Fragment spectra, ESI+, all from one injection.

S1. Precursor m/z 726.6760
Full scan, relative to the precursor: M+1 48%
mz=81.0699 int=55.8 (C6H9+)
mz=93.0701 int=37.3 (C7H9+)
mz=95.0854 int=57.8 (C7H11+)
mz=97.1014 int=49.2 (C7H13+)
mz=109.1006 int=100.0 (C8H13+)
mz=111.1168 int=46.6 (C8H15+)
mz=121.1010 int=60.0 (C9H13+)
mz=123.1168 int=79.8 (C9H15+)
mz=131.0849 int=35.6 (C10H11+)
mz=133.1003 int=47.0 (C10H13+)
mz=146.1485 int=33.6
mz=296.2963 int=42.7
mz=303.2316 int=87.1 (C20H31O2+)
mz=551.4879 int=49.9
Best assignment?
Formula only (level 4): ion C48H88NO3+; adduct uncertain. RT = 1178 s Energy setting: 30.

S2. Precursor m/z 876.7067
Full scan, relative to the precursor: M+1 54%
mz=93.0694 int=34.0 (C7H9+)
mz=95.0856 int=74.4 (C7H11+)
mz=105.0700 int=50.0 (C8H9+)
mz=107.0852 int=36.9 (C8H11+)
mz=109.1016 int=49.8 (C8H13+)
mz=117.0699 int=44.7 (C9H9+)
mz=119.0854 int=59.3 (C9H11+)
mz=121.1008 int=49.9 (C9H13+)
mz=124.9190 int=24.5
mz=131.0855 int=46.4 (C10H11+)
mz=133.1015 int=52.5 (C10H13+)
mz=145.1007 int=40.4 (C11H13+)
mz=147.1171 int=39.9 (C11H15+)
mz=157.1013 int=22.5 (C12H13+)
mz=159.1174 int=34.1 (C12H15+)
mz=161.1327 int=54.7 (C12H17+)
mz=173.1328 int=29.0 (C13H17+)
mz=297.2433 int=24.9
mz=299.2595 int=38.4 (C21H33N+•)
mz=348.2349 int=23.7
mz=365.4530 int=23.8
mz=419.1678 int=27.7
mz=557.4545 int=100.0 (C36H61O4+)
mz=583.4721 int=49.1 (C38H63O4+)
mz=618.5191 int=21.5 (C39H70O5+•)
mz=638.6080 int=23.4 (C40H80NO4+)
mz=863.1061 int=24.4
Annotation?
Ion formula C56H94NO6+; adduct and structure open. Class: Glycerolipids. RT = 1175 s Energy setting: 30.

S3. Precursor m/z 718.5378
mz=237.9671 int=9.8
mz=282.2790 int=100.0 (C18H36NO+)
mz=338.2119 int=8.2
mz=339.2893 int=32.0 (C21H39O3+)
mz=354.1962 int=8.5
Which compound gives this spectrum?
Ion formula C39H77NO8P+; adduct and structure open. RT = 1179 s Energy setting: 30.

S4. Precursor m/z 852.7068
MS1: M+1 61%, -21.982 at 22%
mz=91.0544 int=14.7 (C7H7+)
mz=93.0697 int=23.5 (C7H9+)
mz=95.0853 int=38.8 (C7H11+)
mz=97.1014 int=11.1 (C7H13+)
mz=105.0700 int=13.8 (C8H9+)
mz=107.0853 int=16.7 (C8H11+)
mz=109.1011 int=19.6 (C8H13+)
mz=117.0702 int=17.3 (C9H9+)
mz=119.0855 int=17.1 (C9H11+)
mz=121.1009 int=33.2 (C9H13+)
mz=131.0855 int=22.0 (C10H11+)
mz=133.1009 int=20.4 (C10H13+)
mz=135.1168 int=25.8 (C10H15+)
mz=145.1015 int=14.1 (C11H13+)
mz=149.1331 int=10.6 (C11H17+)
mz=159.1162 int=18.3 (C12H15+)
mz=173.1328 int=13.6 (C13H17+)
mz=201.1633 int=31.8 (C15H21+)
mz=267.2112 int=14.2 (C20H27+)
mz=283.2269 int=10.8 (C17H31O3+)
mz=311.2585 int=15.8 (C19H35O3+)
mz=325.2736 int=16.7 (C20H37O3+)
mz=339.2897 int=19.0 (C21H39O3+)
mz=533.4561 int=100.0 (C34H61O4+)
mz=534.4587 int=9.9
mz=595.4749 int=13.1
mz=609.4913 int=9.6
mz=623.5067 int=10.3
What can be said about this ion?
Ion C54H94NO6+, likely [M+NH4]+ of C54H90O6; structure open. RT = 1196 s Energy setting: 30.

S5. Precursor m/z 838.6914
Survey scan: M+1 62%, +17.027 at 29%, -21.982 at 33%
mz=91.0543 int=38.4 (C7H7+)
mz=93.0699 int=22.5 (C7H9+)
mz=95.0854 int=42.2 (C7H11+)
mz=105.0697 int=16.1 (C8H9+)
mz=107.0859 int=36.7 (C8H11+)
mz=109.1013 int=39.4 (C8H13+)
mz=117.0695 int=20.7 (C9H9+)
mz=119.0850 int=33.2 (C9H11+)
mz=121.1014 int=53.6 (C9H13+)
mz=123.1167 int=18.8 (C9H15+)
mz=125.0964 int=19.6 (C8H13O+)
mz=129.0696 int=19.9 (C10H9+)
mz=131.0854 int=37.5 (C10H11+)
mz=133.1016 int=23.6 (C10H13+)
mz=135.1166 int=35.2 (C10H15+)
mz=137.1329 int=16.0 (C10H17+)
mz=145.1012 int=28.1 (C11H13+)
mz=159.1166 int=24.3 (C12H15+)
mz=173.1323 int=16.5 (C13H17+)
mz=177.1638 int=19.6 (C13H21+)
mz=201.1647 int=46.1
mz=205.1953 int=23.2 (C15H25+)
mz=267.2116 int=17.1
mz=297.2413 int=72.1 (C18H33O3+)
mz=325.2751 int=38.2 (C23H35N+•)
mz=519.4401 int=100.0 (C33H59O4+)
mz=581.4580 int=53.4
mz=609.4885 int=31.9
What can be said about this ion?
Ion formula C53H92NO6+; adduct and structure open. RT = 1187 s Energy setting: 30.

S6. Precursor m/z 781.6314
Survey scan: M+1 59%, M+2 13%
mz=83.0851 int=2.7 (C6H11+)
mz=95.0852 int=1.6 (C7H11+)
mz=97.1008 int=1.4 (C7H13+)
mz=109.1013 int=1.0 (C8H13+)
mz=118.1226 int=2.1
mz=121.1011 int=1.2 (C9H13+)
mz=125.0960 int=1.0 (C8H13O+)
mz=135.1164 int=2.1 (C10H15+)
mz=209.1891 int=1.1 (C14H25O+)
mz=491.4088 int=2.0 (C31H55O4+)
mz=505.4260 int=4.8
mz=513.3915 int=2.4
mz=519.4385 int=4.5
mz=527.4058 int=3.1 (C32H56NaO4+)
mz=533.4562 int=9.5 (C34H61O4+)
mz=541.4200 int=6.3
mz=555.4403 int=9.9 (C36H59O4+)
mz=556.4358 int=1.2
mz=781.6310 int=100.0 (C48H86NaO6+ (precursor))
What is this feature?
Ion C48H86NaO6+, likely [M+Na]+ of C48H86O6; structure open. RT = 1194 s Energy setting: 30.

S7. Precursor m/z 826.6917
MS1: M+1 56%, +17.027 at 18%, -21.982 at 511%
mz=91.0542 int=16.2 (C7H7+)
mz=93.0695 int=15.1 (C7H9+)
mz=95.0853 int=55.3 (C7H11+)
mz=97.1012 int=15.7 (C7H13+)
mz=105.0696 int=14.8 (C8H9+)
mz=107.0853 int=19.5 (C8H11+)
mz=109.1011 int=33.3 (C8H13+)
mz=117.0701 int=14.9 (C9H9+)
mz=119.0853 int=12.7 (C9H11+)
mz=121.1006 int=42.9 (C9H13+)
mz=123.1167 int=21.6 (C9H15+)
mz=131.0859 int=16.2 (C10H11+)
mz=133.1015 int=12.8 (C10H13+)
mz=135.1171 int=29.9 (C10H15+)
mz=145.1013 int=14.3 (C11H13+)
mz=147.1176 int=11.3
mz=171.1170 int=11.9 (C13H15+)
mz=201.1640 int=17.9 (C15H21+)
mz=213.1632 int=12.6 (C16H21+)
mz=231.1739 int=13.2 (C16H23O+)
mz=297.2448 int=11.5 (C21H31N+•)
mz=325.2749 int=17.4 (C23H35N+•)
mz=507.4399 int=47.2 (C32H59O4+)
mz=541.4254 int=21.8 (C35H57O4+)
mz=555.4413 int=22.0 (C36H59O4+)
mz=561.4901 int=100.0 (C39H63NO+•)
mz=562.4988 int=11.9 (C39H64NO+)
mz=569.4545 int=18.1 (C37H61O4+)
What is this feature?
Ion formula C52H92NO6+; adduct and structure open. RT = 1194 s Energy setting: 30.

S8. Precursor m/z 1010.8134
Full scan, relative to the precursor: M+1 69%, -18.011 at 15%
mz=109.1010 int=6.6 (C8H13+)
mz=111.1171 int=2.4
mz=121.1012 int=4.4 (C9H13+)
mz=123.1168 int=2.6
mz=135.1163 int=5.7 (C10H15+)
mz=149.1325 int=2.6
mz=247.2431 int=3.1
mz=265.2527 int=11.3 (C18H33O+)
mz=310.3104 int=32.3 (C20H40NO+)
mz=408.2849 int=2.2
mz=603.5344 int=100.0 (C39H71O4+)
mz=604.5373 int=10.0
Best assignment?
Ion C59H113NO9P+, likely [M+H]+ of C59H112NO9P; structure open. RT = 1187 s Energy setting: 30.
Structure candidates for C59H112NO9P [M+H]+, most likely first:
  CCCCCCCCC=CCCCCCCCC(=O)OCC(COP(=O)(O)OCCNC(=O)CCCCCCCCCCCCCCCCC)OC(=O)CCCCCCCC=CCCCCCCCC 44%
  not listed 56%

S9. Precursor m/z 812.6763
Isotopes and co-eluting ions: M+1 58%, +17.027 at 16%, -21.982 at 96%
mz=93.0698 int=41.8 (C7H9+)
mz=95.0855 int=61.9 (C7H11+)
mz=97.1016 int=33.7 (C7H13+)
mz=105.0702 int=23.1 (C8H9+)
mz=107.0855 int=41.3 (C8H11+)
mz=109.1015 int=53.1 (C8H13+)
mz=121.1011 int=64.6 (C9H13+)
mz=123.1164 int=37.7 (C9H15+)
mz=127.9113 int=18.6
mz=133.1011 int=35.5 (C10H13+)
mz=135.1168 int=54.9 (C10H15+)
mz=147.1176 int=26.6
mz=149.1324 int=34.4 (C11H17+)
mz=159.1169 int=20.8 (C12H15+)
mz=161.1328 int=51.9 (C12H17+)
mz=163.0491 int=19.7
mz=163.1471 int=19.1 (C12H19+)
mz=173.1316 int=21.3 (C13H17+)
mz=175.1485 int=23.9 (C13H19+)
mz=197.0807 int=100.0 (C10H13O4+)
mz=297.2433 int=42.8
mz=325.2700 int=19.2
mz=493.4254 int=39.3 (C31H57O4+)
mz=513.3987 int=22.4
mz=519.4459 int=68.7
mz=535.1425 int=19.1
mz=547.4719 int=23.5 (C35H63O4+)
mz=555.4446 int=78.7
What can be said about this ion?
Tentative composition C51H90NO6+. RT = 1173 s Energy setting: 30.

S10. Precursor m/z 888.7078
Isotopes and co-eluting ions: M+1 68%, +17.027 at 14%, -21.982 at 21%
mz=93.0700 int=41.2 (C7H9+)
mz=95.0854 int=56.0 (C7H11+)
mz=105.0699 int=32.7 (C8H9+)
mz=107.0857 int=36.0 (C8H11+)
mz=109.1012 int=42.4 (C8H13+)
mz=117.0697 int=67.2 (C9H9+)
mz=119.0856 int=56.6 (C9H11+)
mz=121.1013 int=35.6 (C9H13+)
mz=123.1172 int=20.4 (C9H15+)
mz=129.0702 int=24.2 (C10H9+)
mz=131.0852 int=78.4 (C10H11+)
mz=133.1013 int=41.2 (C10H13+)
mz=135.1172 int=24.0 (C10H15+)
mz=143.0857 int=25.8 (C11H11+)
mz=145.1009 int=63.9 (C11H13+)
mz=147.1168 int=23.2 (C11H15+)
mz=157.1018 int=22.4 (C12H13+)
mz=159.1173 int=42.6 (C12H15+)
mz=171.1177 int=30.2
mz=173.1331 int=23.4 (C13H17+)
mz=184.0735 int=24.4 (C9H12O4+•)
mz=185.1337 int=22.4
mz=199.1499 int=22.6
mz=201.1636 int=73.2 (C15H21+)
mz=267.2100 int=20.4 (C20H27+)
mz=285.2441 int=100.0 (C20H31N+•)
mz=569.4591 int=98.8 (C40H59NO+•)
mz=575.5002 int=20.6
What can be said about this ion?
Ion formula C57H94NO6+; adduct and structure open. Class: Glycerolipids. RT = 1176 s Energy setting: 30.

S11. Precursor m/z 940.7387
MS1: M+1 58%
mz=105.0699 int=49.0 (C8H9+)
mz=107.0857 int=51.7 (C8H11+)
mz=109.1012 int=33.3 (C8H13+)
mz=117.0697 int=69.6 (C9H9+)
mz=119.0855 int=63.1 (C9H11+)
mz=121.1015 int=51.2 (C9H13+)
mz=129.0701 int=26.6 (C10H9+)
mz=131.0854 int=86.7 (C10H11+)
mz=133.1011 int=46.5 (C10H13+)
mz=135.1167 int=25.9 (C10H15+)
mz=143.0862 int=25.4 (C11H11+)
mz=145.1012 int=61.1 (C11H13+)
mz=147.1172 int=27.4 (C11H15+)
mz=149.1334 int=18.2
mz=157.1021 int=23.5
mz=159.1169 int=46.9 (C12H15+)
mz=161.1325 int=26.4 (C12H17+)
mz=171.1173 int=32.0 (C13H15+)
mz=173.1330 int=40.0 (C13H17+)
mz=175.1476 int=19.2 (C13H19+)
mz=185.1334 int=29.7
mz=197.1336 int=19.7
mz=201.1634 int=84.9 (C15H21+)
mz=263.2401 int=16.9
mz=267.2119 int=16.3
mz=337.2741 int=79.2 (C21H37O3+)
mz=621.4868 int=100.0 (C41H65O4+)
mz=643.4758 int=16.6
Which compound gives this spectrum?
Ion C61H98NO6+, likely [M+NH4]+ of C61H94O6; structure open. Class: Glycerolipids. RT = 1184 s Energy setting: 30.

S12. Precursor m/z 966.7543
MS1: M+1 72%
mz=105.0695 int=62.9 (C8H9+)
mz=107.0856 int=41.9 (C8H11+)
mz=109.1006 int=40.4 (C8H13+)
mz=117.0701 int=91.8 (C9H9+)
mz=119.0853 int=81.8 (C9H11+)
mz=121.1013 int=67.0 (C9H13+)
mz=129.0688 int=43.0 (C10H9+)
mz=131.0858 int=100.0 (C10H11+)
mz=133.1008 int=40.7 (C10H13+)
mz=145.1008 int=53.8 (C11H13+)
mz=147.1162 int=38.5 (C11H15+)
mz=159.1171 int=46.9 (C12H15+)
mz=173.1322 int=37.4 (C13H17+)
mz=201.1642 int=77.3 (C15H21+)
mz=329.2753 int=30.1
mz=363.2867 int=38.0
mz=647.4997 int=50.1
mz=648.5038 int=49.2
Which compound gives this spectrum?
Ion C63H100NO6+, likely [M+NH4]+ of C63H96O6; structure open. RT = 1188 s Energy setting: 30.

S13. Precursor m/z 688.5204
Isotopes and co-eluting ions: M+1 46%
mz=89.0595 int=100.0 (C4H9O2+)
mz=102.1268 int=30.9
mz=108.0043 int=25.7
mz=133.0861 int=90.0 (C6H13O3+)
mz=177.1140 int=22.6 (C11H15NO+•)
mz=244.8136 int=25.9
mz=310.9840 int=28.0
mz=434.7502 int=22.3
Best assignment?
Ion formula C34H74NO12+; adduct and structure open. RT = 1188 s Energy setting: 30.

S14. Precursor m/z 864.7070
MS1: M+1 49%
mz=91.0541 int=22.4 (C7H7+)
mz=93.0698 int=24.7 (C7H9+)
mz=95.0856 int=46.5 (C7H11+)
mz=97.1008 int=11.8 (C7H13+)
mz=105.0701 int=16.3 (C8H9+)
mz=107.0856 int=20.7 (C8H11+)
mz=109.1008 int=28.4 (C8H13+)
mz=117.0696 int=16.6 (C9H9+)
mz=119.0855 int=27.4 (C9H11+)
mz=121.1011 int=27.2 (C9H13+)
mz=131.0859 int=20.3 (C10H11+)
mz=133.1009 int=15.6 (C10H13+)
mz=135.1168 int=23.9 (C10H15+)
mz=145.1017 int=13.9 (C11H13+)
mz=147.1164 int=19.9 (C11H15+)
mz=159.1169 int=16.5 (C12H15+)
mz=161.1328 int=20.4 (C12H17+)
mz=185.1327 int=20.0 (C14H17+)
mz=201.1644 int=30.6 (C15H21+)
mz=245.2281 int=11.5
mz=283.2267 int=17.5 (C17H31O3+)
mz=337.2755 int=16.8 (C24H35N+•)
mz=545.4565 int=100.0 (C35H61O4+)
mz=558.6226 int=12.6
Annotation?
Tentative composition C55H94NO6+. RT = 1179 s Energy setting: 30.

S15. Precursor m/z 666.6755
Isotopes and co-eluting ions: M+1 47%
mz=86.1113 int=11.3
mz=91.8862 int=10.5
mz=102.1278 int=15.1 (C6H16N+)
mz=252.2720 int=12.4
mz=270.2785 int=24.6 (C17H36NO+)
mz=298.3103 int=19.8 (C19H40NO+)
mz=345.8052 int=9.2
mz=648.6659 int=100.0 (C43H86NO2+ loss of H2O)
Which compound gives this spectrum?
Ion C43H88NO3+, likely [M+H]+ of C43H87NO3; structure open. Class: Sphingolipids. RT = 1189 s Energy setting: 30.

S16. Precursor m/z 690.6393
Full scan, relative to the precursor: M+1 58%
mz=81.0699 int=40.4 (C6H9+)
mz=83.0854 int=80.8 (C6H11+)
mz=88.1121 int=56.0
mz=95.0856 int=81.2 (C7H11+)
mz=97.1012 int=100.0 (C7H13+)
mz=102.8909 int=28.4
mz=109.1009 int=45.5 (C8H13+)
mz=111.1167 int=66.3 (C8H15+)
mz=228.8148 int=29.0
mz=243.2113 int=55.2 (C18H27+)
mz=261.2212 int=58.4 (C18H29O+)
mz=279.2323 int=50.7 (C18H31O2+)
mz=351.0206 int=31.4
mz=571.6298 int=33.8
Annotation?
Ion formula C44H84NO4+; adduct and structure open. RT = 1178 s Energy setting: 30.

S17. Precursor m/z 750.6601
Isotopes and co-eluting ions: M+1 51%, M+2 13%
mz=81.0698 int=26.2 (C6H9+)
mz=83.0854 int=21.0 (C6H11+)
mz=88.1119 int=74.0
mz=95.0853 int=26.9 (C7H11+)
mz=97.1011 int=15.3 (C7H13+)
mz=107.0856 int=6.1 (C8H11+)
mz=109.1010 int=25.8 (C8H13+)
mz=111.1170 int=6.8 (C8H15+)
mz=121.1011 int=20.4 (C9H13+)
mz=123.1167 int=31.5 (C9H15+)
mz=135.1167 int=19.9 (C10H15+)
mz=137.1326 int=5.4 (C10H17+)
mz=149.1328 int=8.3 (C11H17+)
mz=191.1800 int=5.2 (C14H23+)
mz=205.1948 int=9.9 (C15H25+)
mz=223.2058 int=9.8 (C15H27O+)
mz=271.2266 int=9.0 (C16H31O3+)
mz=297.2423 int=6.6 (C18H33O3+)
mz=465.3935 int=85.5 (C29H53O4+)
mz=479.4087 int=10.3 (C30H55O4+)
mz=493.4250 int=100.0 (C31H57O4+)
mz=494.4318 int=7.5
mz=505.4255 int=11.3 (C32H57O4+)
mz=507.4410 int=33.7 (C32H59O4+)
mz=519.4421 int=23.0
mz=521.4554 int=18.1 (C33H61O4+)
mz=533.4550 int=20.8 (C34H61O4+)
mz=575.5042 int=26.8
Which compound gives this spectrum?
Ion formula C46H88NO6+; adduct and structure open. RT = 1191 s Energy setting: 30.

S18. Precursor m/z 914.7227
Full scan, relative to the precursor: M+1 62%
mz=105.0697 int=46.9 (C8H9+)
mz=107.0854 int=35.6 (C8H11+)
mz=109.1012 int=24.2 (C8H13+)
mz=117.0698 int=56.4 (C9H9+)
mz=119.0854 int=64.4 (C9H11+)
mz=121.1007 int=50.5 (C9H13+)
mz=129.0700 int=23.8 (C10H9+)
mz=131.0854 int=85.5 (C10H11+)
mz=133.1014 int=30.5 (C10H13+)
mz=135.1163 int=45.8 (C10H15+)
mz=143.0854 int=24.2 (C11H11+)
mz=145.1017 int=36.2 (C11H13+)
mz=147.1176 int=29.7 (C11H15+)
mz=149.1330 int=16.9 (C11H17+)
mz=157.1011 int=18.6 (C12H13+)
mz=159.1164 int=47.6 (C12H15+)
mz=161.1330 int=22.7 (C12H17+)
mz=171.1166 int=22.1 (C13H15+)
mz=173.1329 int=30.2 (C13H17+)
mz=185.1330 int=25.6 (C14H17+)
mz=187.1488 int=26.7
mz=199.1495 int=17.4
mz=201.1634 int=83.8 (C15H21+)
mz=267.2109 int=20.9 (C20H27+)
mz=285.2205 int=15.6 (C20H29O+)
mz=311.2587 int=91.9
mz=359.2583 int=16.2 (C23H35O3+)
mz=595.4734 int=100.0 (C42H61NO+•)
What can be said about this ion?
Ion formula C59H96NO6+; adduct and structure open. RT = 1176 s Energy setting: 30.

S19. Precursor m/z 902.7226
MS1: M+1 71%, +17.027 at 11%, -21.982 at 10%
mz=95.0851 int=53.1 (C7H11+)
mz=105.0695 int=45.9 (C8H9+)
mz=107.0858 int=30.9 (C8H11+)
mz=109.1014 int=28.0 (C8H13+)
mz=117.0693 int=52.1 (C9H9+)
mz=119.0854 int=72.8 (C9H11+)
mz=121.1012 int=50.1 (C9H13+)
mz=129.0704 int=22.1 (C10H9+)
mz=131.0848 int=65.1 (C10H11+)
mz=133.1008 int=48.3 (C10H13+)
mz=135.1170 int=28.5 (C10H15+)
mz=145.1011 int=41.7 (C11H13+)
mz=147.1178 int=26.0
mz=157.1006 int=22.9 (C12H13+)
mz=159.1169 int=38.8 (C12H15+)
mz=161.1328 int=36.2 (C12H17+)
mz=171.1173 int=20.9 (C13H15+)
mz=173.1326 int=32.4 (C13H17+)
mz=185.1329 int=20.5 (C14H17+)
mz=187.1487 int=16.3 (C14H19+)
mz=201.1636 int=60.5 (C15H21+)
mz=267.2111 int=16.6 (C20H27+)
mz=297.2422 int=20.3 (C18H33O3+)
mz=299.2589 int=30.4
mz=325.2742 int=52.3
mz=333.2402 int=17.4
mz=583.4725 int=100.0 (C38H63O4+)
mz=609.4869 int=22.4 (C40H65O4+)
What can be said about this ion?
Lipid: TG 55:10 (C58H92O6, [M+NH4]+). RT = 1190 s Energy setting: 30.

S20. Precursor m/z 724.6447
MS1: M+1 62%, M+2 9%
mz=81.0694 int=22.2 (C6H9+)
mz=85.0647 int=45.5 (C5H9O+)
mz=95.0856 int=53.0 (C7H11+)
mz=97.1014 int=36.9 (C7H13+)
mz=109.1012 int=31.0 (C8H13+)
mz=121.1008 int=22.8 (C9H13+)
mz=211.8574 int=21.4
mz=245.1096 int=18.9
mz=329.9773 int=24.5
mz=345.9133 int=21.5
mz=411.3478 int=42.8
mz=423.3473 int=63.6 (C26H47O4+)
mz=425.3625 int=85.4 (C26H49O4+)
mz=437.3660 int=40.7
mz=439.3769 int=28.3 (C27H51O4+)
mz=462.0464 int=22.5
mz=467.4114 int=67.6
mz=479.4082 int=31.6 (C30H55O4+)
mz=605.5516 int=100.0 (C42H71NO+•)
What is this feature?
Ion formula C44H86NO6+; adduct and structure open. RT = 1190 s Energy setting: 30.

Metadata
Organism: Caenorhabditis elegans
Acquired on: Thermo Orbitrap ID-X Tribrid
Run details: material: whole worms (day 1 adults); medium: NGM plates with OP50, 51 mM NaCl; genotype: osm-8(dr170) mutant; time: day 1 adult; method: positive mode lipidomics, C18; chromatography: Reversed phase; Thermo Accucore Vanquish C18+ UHPLC (100 x 2.1mm, 1.5um)
Title: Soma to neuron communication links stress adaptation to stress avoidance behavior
